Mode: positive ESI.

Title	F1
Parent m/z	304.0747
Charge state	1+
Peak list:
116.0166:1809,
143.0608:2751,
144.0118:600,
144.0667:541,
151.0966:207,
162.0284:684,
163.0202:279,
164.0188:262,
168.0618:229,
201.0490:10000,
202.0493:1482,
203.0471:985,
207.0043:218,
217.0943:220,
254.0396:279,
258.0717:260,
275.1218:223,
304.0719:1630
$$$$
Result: Ion C14H14N3O3S+, likely [M+H]+ of C14H13N3O3S; structure open. Class: Carboxylic acids and derivatives. It comes off at 176 s.
Assigned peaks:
- 116.0166 C4H6NOS+
- 143.0608 C9H7N2+
- 144.0118 C5H6NO2S+
- 162.0284 C7H4N3O2+
- 201.0490 C11H9N2S+
- 202.0493 C11H8NO3+
- 304.0719 C14H14N3O3S+ precursor
Chance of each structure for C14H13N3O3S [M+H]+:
- 19% O=C(O)CNC(=O)C1CSC(c2c[nH]c3ccccc23)=N1 (in silico)
- 81% none of these

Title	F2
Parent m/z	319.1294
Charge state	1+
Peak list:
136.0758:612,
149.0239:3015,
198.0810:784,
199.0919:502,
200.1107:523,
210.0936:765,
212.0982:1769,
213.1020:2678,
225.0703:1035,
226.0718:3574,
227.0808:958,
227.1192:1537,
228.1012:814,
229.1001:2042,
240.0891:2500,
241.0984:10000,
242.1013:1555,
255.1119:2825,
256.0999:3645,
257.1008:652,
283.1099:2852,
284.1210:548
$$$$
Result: Ion C16H19N2O5+, likely [M+H]+ of C16H18N2O5; structure open. It comes off at 200 s.
Assigned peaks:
- 136.0758 C8H10NO+
- 149.0239 C8H5O3+
- 210.0936 C14H12NO+
- 213.1020 C13H13N2O+
- 226.0718 C10H12NO5+
- 227.0808 C13H11N2O2+
- 227.1192 C14H15N2O+
- 228.1012 C14H14NO2+
- 241.0984 C14H13N2O2+
- 255.1119 C15H15N2O2+
- 283.1099 C16H15N2O3+
Chance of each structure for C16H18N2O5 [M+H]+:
- 9% C=CC1=C(C)C(O)(C=C2NC(=O)C(CCC(=O)O)=C2C)NC1=O
- 8% C=CC1=C(C)C(=O)NC1(O)C=C1NC(=O)C(CCC(=O)O)=C1C
- 5% C=CC1=C(C)C(=O)NC1=CC1(O)NC(=O)C(CCC(=O)O)=C1C
- 78% none of these

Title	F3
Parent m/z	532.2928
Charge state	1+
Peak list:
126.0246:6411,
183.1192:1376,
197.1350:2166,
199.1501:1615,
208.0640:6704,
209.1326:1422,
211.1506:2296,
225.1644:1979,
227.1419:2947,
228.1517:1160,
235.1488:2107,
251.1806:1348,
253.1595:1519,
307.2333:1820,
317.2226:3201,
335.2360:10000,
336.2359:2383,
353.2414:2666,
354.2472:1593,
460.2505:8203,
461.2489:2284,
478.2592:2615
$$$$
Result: Ion C26H46NO8S+, likely [M+H]+ of C26H45NO8S; structure open. Class: Steroids and steroid derivatives. It comes off at 215 s.
Assigned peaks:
- 183.1192 C11H19S+
- 197.1350 C12H21S+
- 208.0640 C7H14NO4S+
- 209.1326 C16H17+
- 225.1644 C17H21+
- 227.1419 C16H19O+
- 235.1488 C18H19+
- 253.1595 C18H21O+
- 335.2360 C24H31O+
- 460.2505 C26H38NO4S+

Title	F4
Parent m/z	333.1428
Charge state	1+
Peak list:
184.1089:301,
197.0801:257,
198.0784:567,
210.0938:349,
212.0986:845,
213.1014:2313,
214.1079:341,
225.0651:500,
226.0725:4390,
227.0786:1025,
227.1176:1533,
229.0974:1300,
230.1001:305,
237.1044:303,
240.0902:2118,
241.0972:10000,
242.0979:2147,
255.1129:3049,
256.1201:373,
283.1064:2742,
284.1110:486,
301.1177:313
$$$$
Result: Ion C17H21N2O5+, likely [M+H]+ of C17H20N2O5; structure open. It comes off at 223 s.
Assigned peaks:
- 213.1014 C13H13N2O+
- 226.0725 C10H12NO5+
- 227.1176 C14H15N2O+
- 229.0974 C13H13N2O2+
- 241.0972 C14H13N2O2+
- 255.1129 C15H15N2O2+
- 283.1064 C16H15N2O3+

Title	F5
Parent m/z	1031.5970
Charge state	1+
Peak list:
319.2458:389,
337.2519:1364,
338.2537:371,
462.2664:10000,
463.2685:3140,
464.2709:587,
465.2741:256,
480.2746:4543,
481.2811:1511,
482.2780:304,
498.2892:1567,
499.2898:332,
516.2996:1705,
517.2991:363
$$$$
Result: The ion is C52H91N2O14S2+. Class: Steroids and steroid derivatives. It comes off at 229 s.
Chance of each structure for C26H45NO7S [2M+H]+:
- 30% Taurocholic acid, CC(CCC(=O)NCCS(=O)(=O)O)C1CCC2C3C(O)CC4CC(O)CCC4(C)C3CC(O)C12C
- 3% CC1CC(O)CC2CC(O)C3C(CC(O)C4(C)C(C(C)CCC(=O)NCCS(=O)(=O)O)CCC34)C12
- 67% none of these

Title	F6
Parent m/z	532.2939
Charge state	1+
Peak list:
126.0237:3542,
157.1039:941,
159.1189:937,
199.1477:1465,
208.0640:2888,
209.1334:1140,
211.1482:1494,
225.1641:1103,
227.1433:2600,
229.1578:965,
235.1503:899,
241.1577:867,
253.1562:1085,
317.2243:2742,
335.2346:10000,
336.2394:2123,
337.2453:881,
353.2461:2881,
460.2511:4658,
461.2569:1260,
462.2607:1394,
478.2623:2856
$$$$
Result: Ion C26H46NO8S+, likely [M+H]+ of C26H45NO8S; structure open. Class: Steroids and steroid derivatives. It comes off at 229 s.
Assigned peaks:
- 126.0237 C2H8NO3S+
- 157.1039 C9H17S+
- 159.1189 C9H19S+
- 199.1477 C15H19+
- 208.0640 C7H14NO4S+
- 209.1334 C16H17+
- 211.1482 C16H19+
- 225.1641 C17H21+
- 227.1433 C16H19O+
- 229.1578 C16H21O+
- 241.1577 C17H21O+
- 253.1562 C18H21O+
- 317.2243 C24H29+
- 335.2346 C24H31O+
- 353.2461 C24H33O2+
- 460.2511 C26H38NO4S+
- 478.2623 C26H40NO5S+
Chance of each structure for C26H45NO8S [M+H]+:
- 4% CC(CCC(=O)NCCS(=O)(=O)O)C1CCC2(O)C3C(O)CC4CC(O)CC(O)C4(C)C3CCC12C
- 3% CC(CCC(=O)NCCS(=O)(=O)O)C1CCC2C3C(O)C(O)C4CC(O)CCC4(C)C3CC(O)C12C (in silico)
- 3% CC(CCC(=O)NCCS(=O)(=O)O)C1CCC2C3C(O)CC4CC(O)CC(O)C4(C)C3CC(O)C12C (in silico)
- 90% none of these

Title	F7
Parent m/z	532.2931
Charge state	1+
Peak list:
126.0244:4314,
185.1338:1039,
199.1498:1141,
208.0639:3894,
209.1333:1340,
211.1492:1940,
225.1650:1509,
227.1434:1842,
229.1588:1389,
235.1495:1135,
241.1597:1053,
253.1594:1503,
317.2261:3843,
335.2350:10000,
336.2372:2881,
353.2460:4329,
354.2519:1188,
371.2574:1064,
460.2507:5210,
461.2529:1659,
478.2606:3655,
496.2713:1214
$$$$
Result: Ion C26H46NO8S+, likely [M+H]+ of C26H45NO8S; structure open. Class: Steroids and steroid derivatives. It comes off at 230 s.
Assigned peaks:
- 185.1338 C14H17+
- 208.0639 C7H14NO4S+
- 209.1333 C16H17+
- 211.1492 C16H19+
- 227.1434 C16H19O+
- 229.1588 C16H21O+
- 253.1594 C18H21O+
- 317.2261 C24H29+
- 335.2350 C24H31O+
- 353.2460 C24H33O2+
- 371.2574 C24H35O3+
- 460.2507 C26H38NO4S+
- 478.2606 C26H40NO5S+
- 496.2713 C26H42NO6S+
Chance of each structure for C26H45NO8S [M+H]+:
- 5% CC(CCC(=O)NCCS(=O)(=O)O)C1CCC2C3C(O)CC4C(O)C(O)CCC4(C)C3CC(O)C12C
- 4% CC(CCC(=O)NCCS(=O)(=O)O)C1CCC2C3C(O)C(O)C4CC(O)CCC4(C)C3CC(O)C12C (in silico)
- 4% CC(CCC(=O)NCCS(=O)(=O)O)C1CCC2(O)C3C(O)CC4CC(O)CC(O)C4(C)C3CCC12C
- 87% none of these

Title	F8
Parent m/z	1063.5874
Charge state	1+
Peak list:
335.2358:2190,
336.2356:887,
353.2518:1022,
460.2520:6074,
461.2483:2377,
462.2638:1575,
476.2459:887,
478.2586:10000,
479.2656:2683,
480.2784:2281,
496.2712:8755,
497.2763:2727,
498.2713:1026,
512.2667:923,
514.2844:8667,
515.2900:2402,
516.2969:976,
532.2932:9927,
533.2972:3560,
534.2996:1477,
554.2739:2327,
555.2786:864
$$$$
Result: The ion is C52H91N2O16S2+. Class: Steroids and steroid derivatives. It comes off at 231 s.

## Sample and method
Source given for the study: animalia
Instrument: maXis
Preparation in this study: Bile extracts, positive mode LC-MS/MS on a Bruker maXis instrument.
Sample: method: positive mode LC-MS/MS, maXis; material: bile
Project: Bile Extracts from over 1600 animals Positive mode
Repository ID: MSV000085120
